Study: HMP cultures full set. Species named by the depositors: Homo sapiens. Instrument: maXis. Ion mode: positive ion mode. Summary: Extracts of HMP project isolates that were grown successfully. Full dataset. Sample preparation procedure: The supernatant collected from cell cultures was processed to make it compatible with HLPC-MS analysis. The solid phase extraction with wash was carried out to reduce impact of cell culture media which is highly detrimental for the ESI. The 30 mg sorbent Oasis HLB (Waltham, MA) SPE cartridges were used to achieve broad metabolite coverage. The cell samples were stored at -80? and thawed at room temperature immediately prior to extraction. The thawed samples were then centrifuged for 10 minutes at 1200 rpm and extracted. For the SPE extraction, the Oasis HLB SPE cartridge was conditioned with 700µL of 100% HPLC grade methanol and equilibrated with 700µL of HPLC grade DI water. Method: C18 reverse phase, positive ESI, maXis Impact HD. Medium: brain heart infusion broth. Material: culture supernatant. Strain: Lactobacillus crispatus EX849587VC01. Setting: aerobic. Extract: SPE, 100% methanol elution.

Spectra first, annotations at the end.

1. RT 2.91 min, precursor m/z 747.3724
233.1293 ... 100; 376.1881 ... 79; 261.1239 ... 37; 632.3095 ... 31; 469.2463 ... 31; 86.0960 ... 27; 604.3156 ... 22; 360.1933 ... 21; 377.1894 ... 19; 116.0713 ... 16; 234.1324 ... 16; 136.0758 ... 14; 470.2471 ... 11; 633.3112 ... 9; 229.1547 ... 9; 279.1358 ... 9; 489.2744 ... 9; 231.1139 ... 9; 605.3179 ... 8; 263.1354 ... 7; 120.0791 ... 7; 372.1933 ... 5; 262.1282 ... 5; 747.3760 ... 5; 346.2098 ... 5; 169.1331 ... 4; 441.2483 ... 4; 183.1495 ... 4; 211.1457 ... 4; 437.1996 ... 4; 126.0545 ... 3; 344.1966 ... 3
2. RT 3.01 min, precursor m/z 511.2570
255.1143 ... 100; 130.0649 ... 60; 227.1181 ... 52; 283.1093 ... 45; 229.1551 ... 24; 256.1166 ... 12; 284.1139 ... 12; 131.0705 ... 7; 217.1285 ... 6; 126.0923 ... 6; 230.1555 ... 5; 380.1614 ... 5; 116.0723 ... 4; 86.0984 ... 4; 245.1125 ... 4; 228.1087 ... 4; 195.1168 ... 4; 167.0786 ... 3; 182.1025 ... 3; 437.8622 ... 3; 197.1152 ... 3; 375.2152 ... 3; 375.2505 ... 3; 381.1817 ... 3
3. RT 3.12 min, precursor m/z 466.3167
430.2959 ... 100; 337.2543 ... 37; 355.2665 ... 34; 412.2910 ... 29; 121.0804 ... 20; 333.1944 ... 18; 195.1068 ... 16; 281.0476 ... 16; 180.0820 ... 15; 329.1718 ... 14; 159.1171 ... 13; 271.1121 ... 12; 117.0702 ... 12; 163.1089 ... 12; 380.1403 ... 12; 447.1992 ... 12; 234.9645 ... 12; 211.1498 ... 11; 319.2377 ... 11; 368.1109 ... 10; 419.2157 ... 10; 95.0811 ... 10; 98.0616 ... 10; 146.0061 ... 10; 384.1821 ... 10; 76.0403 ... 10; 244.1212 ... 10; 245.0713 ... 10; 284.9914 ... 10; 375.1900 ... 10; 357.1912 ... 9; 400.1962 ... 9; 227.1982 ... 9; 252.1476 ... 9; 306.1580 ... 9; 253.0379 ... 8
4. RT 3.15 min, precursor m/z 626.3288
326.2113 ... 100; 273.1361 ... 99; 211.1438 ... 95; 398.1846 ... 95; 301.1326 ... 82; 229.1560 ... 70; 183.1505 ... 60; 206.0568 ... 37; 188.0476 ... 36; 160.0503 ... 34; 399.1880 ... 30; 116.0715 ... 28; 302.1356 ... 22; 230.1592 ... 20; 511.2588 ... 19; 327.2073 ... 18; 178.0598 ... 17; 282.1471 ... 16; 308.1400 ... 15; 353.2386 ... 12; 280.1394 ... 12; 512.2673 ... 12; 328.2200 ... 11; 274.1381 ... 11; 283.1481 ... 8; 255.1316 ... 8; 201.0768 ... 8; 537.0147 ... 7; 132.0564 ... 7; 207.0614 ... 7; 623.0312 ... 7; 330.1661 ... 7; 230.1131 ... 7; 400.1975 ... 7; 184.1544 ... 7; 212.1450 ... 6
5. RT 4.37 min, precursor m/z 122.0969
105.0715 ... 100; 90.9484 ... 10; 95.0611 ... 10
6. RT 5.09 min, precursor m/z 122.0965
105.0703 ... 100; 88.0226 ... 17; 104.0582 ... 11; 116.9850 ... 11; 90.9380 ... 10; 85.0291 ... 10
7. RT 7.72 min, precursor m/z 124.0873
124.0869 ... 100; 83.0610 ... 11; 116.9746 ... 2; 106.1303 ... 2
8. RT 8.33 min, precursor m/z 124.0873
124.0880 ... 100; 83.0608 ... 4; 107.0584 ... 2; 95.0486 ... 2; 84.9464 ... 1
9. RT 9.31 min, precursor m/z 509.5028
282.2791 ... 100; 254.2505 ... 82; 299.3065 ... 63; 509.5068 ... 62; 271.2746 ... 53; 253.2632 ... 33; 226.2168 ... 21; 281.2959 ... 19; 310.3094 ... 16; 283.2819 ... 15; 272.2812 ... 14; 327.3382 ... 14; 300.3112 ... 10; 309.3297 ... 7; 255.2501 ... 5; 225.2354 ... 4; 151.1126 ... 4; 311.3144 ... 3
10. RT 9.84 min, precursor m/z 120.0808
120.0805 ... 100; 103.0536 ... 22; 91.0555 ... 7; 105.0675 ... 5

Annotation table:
1 (747.3724): C39H51N6O9+; most likely C39H50N6O9 as [M+H]+. No structure assigned. Likely class: Polypeptides. Confidence 0.95.
Ranked candidates for C39H50N6O9 [M+H]+: CC(C)CC(NC(=O)C(Cc1ccccc1)NC(=O)C1CCC(=O)N1)C(=O)N1CCCC1C(=O)NC(Cc1ccc(O)cc1)C(=O)N1CCCC1C(=O)O (in silico) (18%); other (82%)
Peak formulas, by exact mass: 747.3760: C39H51N6O9+ (precursor); 632.3095: C34H42N5O7+; 376.1881: C19H26N3O5+; 372.1933: C20H26N3O4+; 360.1933: C19H26N3O4+; 346.2098: C14H28N5O5+; 263.1354: C9H19N4O5+; 261.1239: C14H17N2O3+; 233.1293: C13H17N2O2+; 231.1139: C13H15N2O2+; 229.1547: C11H21N2O3+; 136.0758: C8H10NO+; 116.0713: C5H10NO2+; 86.0960: C5H12N+
2 (511.2570): C27H35N4O6+; most likely C27H34N4O6 as [M+H]+. No structure assigned.
Peak formulas, by exact mass: 380.1614: C21H22N3O4+; 283.1093: C16H15N2O3+; 255.1143: C15H15N2O2+; 229.1551: C11H21N2O3+; 227.1181: C14H15N2O+; 130.0649: C9H8N+; 126.0923: C7H12NO+
3 (466.3167): Composition C26H44NO6+; not identified further. Likely class: Steroids and steroid derivatives. Confidence 0.92.
Peak formulas, by exact mass: 430.2959: C26H40NO4+ (2 H2O lost); 355.2665: C24H35O2+; 337.2543: C24H33O+; 333.1944: C19H27NO4+•; 211.1498: C16H19+; 180.0820: C13H10N+; 159.1171: C12H15+; 117.0702: C9H9+
4 (626.3288): C31H44N7O7+; most likely C31H43N7O7 as [M+H]+. No structure assigned. Likely class: Carboxylic acids and derivatives. Confidence 0.93.
Peak formulas, by exact mass: 511.2588: C27H35N4O6+; 398.1846: C20H24N5O4+; 353.2386: C14H33N4O6+; 328.2200: C11H30N5O6+; 327.2073: C20H27N2O2+; 308.1400: C18H18N3O2+; 283.1481: C22H19+; 255.1316: C7H19N4O6+; 229.1560: C11H21N2O3+; 211.1438: C11H19N2O2+; 206.0568: C9H8N3O3+; 188.0476: C11H8O3+•; 183.1505: C10H19N2O+; 160.0503: C8H6N3O+; 132.0564: C7H6N3+; 116.0715: C5H10NO2+
5 (122.0969): Composition C8H12N+; not identified further. Confidence 0.92.
Peak formulas, by exact mass: 105.0715: C8H9+ (NH3 lost)
6 (122.0965): Composition C8H12N+; not identified further. Confidence 1.00.
Peak formulas, by exact mass: 105.0703: C8H9+ (NH3 lost)
7 (124.0873): Composition C6H10N3+; not identified further.
Peak formulas, by exact mass: 124.0869: C6H10N3+ (precursor); 83.0610: C4H7N2+ (C2H3N lost)
8 (124.0873): Composition C6H10N3+; not identified further.
Peak formulas, by exact mass: 124.0880: C6H10N3+ (precursor); 95.0486: C4H5N3+•; 83.0608: C4H7N2+ (C2H3N lost)
9 (509.5028): C32H65N2O2+; most likely C32H64N2O2 as [M+H]+. No structure assigned. Likely class: Fatty Acyls. Confidence 0.94.
Ranked candidates for C32H64N2O2 [M+H]+: N-[2-(tetradecanoylamino)ethyl]hexadecanamide, CCCCCCCCCCCCCCCC(=O)NCCNC(=O)CCCCCCCCCCCCC (50%); other (50%)
Peak formulas, by exact mass: 509.5068: C32H65N2O2+ (precursor); 327.3382: C20H43N2O+; 310.3094: C20H40NO+; 309.3297: C20H41N2+; 299.3065: C18H39N2O+; 282.2791: C18H36NO+; 281.2959: C18H37N2+; 271.2746: C16H35N2O+; 254.2505: C16H32NO+; 253.2632: C16H33N2+; 226.2168: C14H28NO+
10 (120.0808): Composition C8H10N+; not identified further. Confidence 1.00.
Peak formulas, by exact mass: 120.0805: C8H10N+ (precursor); 103.0536: C8H7+ (NH3 lost); 91.0555: C7H7+ (CH3N lost)
